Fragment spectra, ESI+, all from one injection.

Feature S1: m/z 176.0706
strong (>30%): 130.065 [C9H8N+] 176.071 [precursor]
medium (5-30%): 98.984 133.052 148.075 [C9H10NO+] 149.023 161.047
Annotation: C10H10NO2+; most likely C10H9NO2 as [M+H]+. No structure assigned. (p = 0.99).
Chance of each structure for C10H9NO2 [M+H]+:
- 7-Amino-4-methylcoumarin, Cc1cc(=O)oc2cc(N)ccc12 (15%)
- something else (85%)

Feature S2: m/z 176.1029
strong (>30%): 70.065 [C4H8N+] 113.071 [C5H9N2O+] 159.076 [C6H11N2O3+]
medium (5-30%): 114.055 [C5H8NO2+] 115.086 [C5H11N2O+] 116.071 [C5H10NO2+]
weak (<5%): 54.991 88.039 97.925 154.893
Annotation: [M+H]+, C6H13N3O3, NC(=O)NCCCC(N)C(=O)O, Citrulline [level 2]. (Carboxylic acids and derivatives).

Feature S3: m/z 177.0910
strong (>30%): 105.034 [C7H5O+] 149.023
medium (5-30%): 69.942 95.086 [C7H11+] 98.984 107.086 [C8H11+] 121.101 [C9H13+] 177.090 [precursor]
weak (<5%): 59.073 79.054 81.070 86.060 93.070 95.049 117.070 119.049 121.028 131.086 135.117 159.080 [C11H11O+] 159.117
Annotation: Ion formula C11H13O2+; adduct and structure open. (p = 0.99).

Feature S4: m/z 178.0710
strong (>30%): 68.050 [C4H6N+] 86.060 [C4H8NO+]
medium (5-30%): 58.065 [C3H8N+] 88.021 114.055 [C5H8NO2+] 119.049 132.066 [C5H10NO3+] 160.060 [C6H10NO4+]
weak (<5%): 56.050 91.054 150.027
Annotation: Ion formula C6H12NO5+; adduct and structure open. Class: Carboxylic acids and derivatives. (p = 0.99).

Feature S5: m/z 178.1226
strong (>30%): 58.065 [C3H8N+] 119.049 [C8H7O+] 178.122 [precursor]
medium (5-30%): 91.054 [C7H7+]
weak (<5%): 59.073 68.050 86.060
Annotation: Ion formula C11H16NO+; adduct and structure open. Class: Benzene and substituted derivatives. (p = 1.00).
Chance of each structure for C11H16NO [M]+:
- (3-formylphenyl)methyl-trimethylazanium, C[N+](C)(C)Cc1cccc(C=O)c1 (34%)
- (2-formylphenyl)methyl-trimethylazanium, C[N+](C)(C)Cc1ccccc1C=O (27%)
- trimethyl(phenacyl)azanium, C[N+](C)(C)CC(=O)c1ccccc1 (16%)
- (4-formylphenyl)methyl-trimethylazanium, C[N+](C)(C)Cc1ccc(C=O)cc1 (4%)
- something else (19%)

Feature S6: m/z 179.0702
strong (>30%): 105.033 [C7H5O+]
medium (5-30%): 57.034 [C3H5O+] 79.054 [C6H7+] 119.085 123.044 [C7H7O2+] 179.071 [precursor]
weak (<5%): 81.070 91.054 93.070 95.049 95.086 105.070 109.065 120.052 121.065 133.101 137.096 151.112 161.096 161.133
Annotation: Ion formula C10H11O3+; adduct and structure open. Class: Benzene and substituted derivatives. (p = 1.00).

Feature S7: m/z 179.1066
strong (>30%): 119.086 [C9H11+] 133.102 [C10H13+] 137.096 [C9H13O+] 151.112 [C10H15O+] 179.106 [precursor]
medium (5-30%): 79.054 [C6H7+] 81.070 [C6H9+] 85.028 [C4H5O2+] 91.054 [C7H7+] 93.070 [C7H9+] 95.049 [C6H7O+] 95.086 [C7H11+] 105.070 [C8H9+] 109.064 [C7H9O+] 113.060 [C6H9O2+] 120.052 123.081 [C8H11O+] 161.096 [C11H13O+]
weak (<5%): 67.054 [C5H7+] 98.984 107.049 [C7H7O+] 107.085 [C8H11+] 109.101 [C8H13+] 135.081 [C9H11O+] 155.974 161.133
Annotation: Ion formula C11H15O2+; adduct and structure open. (p = 1.00).

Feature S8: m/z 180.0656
strong (>30%): 105.034 [C7H5O+]
weak (<5%): 69.949 95.049
Annotation: Ion formula C9H10NO3+; adduct and structure open. Class: Benzene and substituted derivatives. (p = 0.92).

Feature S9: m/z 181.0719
strong (>30%): 181.072 [precursor]
medium (5-30%): 138.066 [C6H8N3O+]
weak (<5%): 69.045 [C3H5N2+] 70.012 96.056 108.055 [C5H6N3+] 110.071 [C5H8N3+] 135.066 [C6H7N4+] 137.082 [C6H9N4+] 163.061 [C7H7N4O+]
Annotation: C7H8N4O2, seen as [M+H]+. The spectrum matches Theobromine, Cn1cnc2c1c(=O)[nH]c(=O)n2C (MSI level 2). Class: Imidazopyrimidines.

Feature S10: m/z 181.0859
strong (>30%): 181.086 [precursor]
medium (5-30%): 71.049 [C4H7O+] 95.085 [C7H11+] 107.085 [C8H11+] 121.028 [C7H5O2+] 121.101 139.039 [C7H7O3+] 153.055 [C8H9O3+] 163.075 [C10H11O2+]
weak (<5%): 55.054 [C4H7+] 57.034 [C3H5O+] 67.054 [C5H7+] 69.034 69.070 [C5H9+] 79.054 [C6H7+] 81.070 [C6H9+] 83.049 [C5H7O+] 83.085 [C6H11+] 91.054 93.033 [C6H5O+] 93.070 [C7H9+] 97.065 107.049 111.081 113.023 [C5H5O3+] 116.966 127.039 135.044 [C8H7O2+] 135.080 [C9H11O+] 139.075 139.982 152.047 [C8H8O3+•] 163.148
Annotation: C10H13O3+; most likely C10H12O3 as [M+H]+. No structure assigned. (p = 0.79).
Chance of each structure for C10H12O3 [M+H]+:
- 1-(2,4-Dihydroxyphenyl)-1-butanone, CCCC(=O)c1ccc(O)cc1O (7%)
- 4-hydroxy-6-[(E)-pent-1-enyl]pyran-2-one, CCCC=Cc1cc(O)cc(=O)o1 (5%)
- something else (88%)

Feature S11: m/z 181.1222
strong (>30%): 135.117 [C10H15+] 181.122 [precursor]
medium (5-30%): 69.070 [C5H9+] 79.054 [C6H7+] 81.070 [C6H9+] 93.070 [C7H9+] 95.086 [C7H11+] 107.086 [C8H11+] 121.101 [C9H13+] 139.075 [C8H11O2+] 145.101 [C11H13+] 163.112 [C11H15O+] 163.149
weak (<5%): 55.055 [C4H7+] 57.070 [C4H9+] 59.049 [C3H7O+] 67.054 [C5H7+] 71.049 81.034 83.049 83.086 [C6H11+] 85.064 97.065 [C6H9O+] 97.101 109.101 [C8H13+] 111.044 [C6H7O2+] 111.080 116.966 119.086 [C9H11+] 121.064 [C8H9O+] 123.080 [C8H11O+] 125.060 [C7H9O2+] 135.081 137.133 [C10H17+] 139.982 153.128 [C10H17O+]
Annotation: Dihydroactinidiolide, C11H16O2, [M+H]+, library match (level 2). SMILES CC1(C)CCCC2(C)OC(=O)C=C12. Compound class: Benzofurans.

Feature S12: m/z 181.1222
strong (>30%): 71.049 [C4H7O+] 93.070 [C7H9+] 116.966 121.101 [C9H13+] 123.080 [C8H11O+] 139.982 163.112 [C11H15O+] 181.122 [precursor]
medium (5-30%): 67.054 [C5H7+] 79.054 [C6H7+] 81.070 [C6H9+] 83.049 [C5H7O+] 95.049 [C6H7O+] 95.085 [C7H11+] 97.065 [C6H9O+] 105.070 [C8H9+] 107.085 [C8H11+] 111.080 [C7H11O+] 115.970 119.085 [C9H11+] 121.064 [C8H9O+] 135.080 [C9H11O+] 135.117 [C10H15+] 138.985 145.101 [C11H13+]
weak (<5%): 55.054 65.912 66.956 69.070 99.044 103.135
Annotation: Ion formula C11H17O2+; adduct and structure open. (p = 1.00).
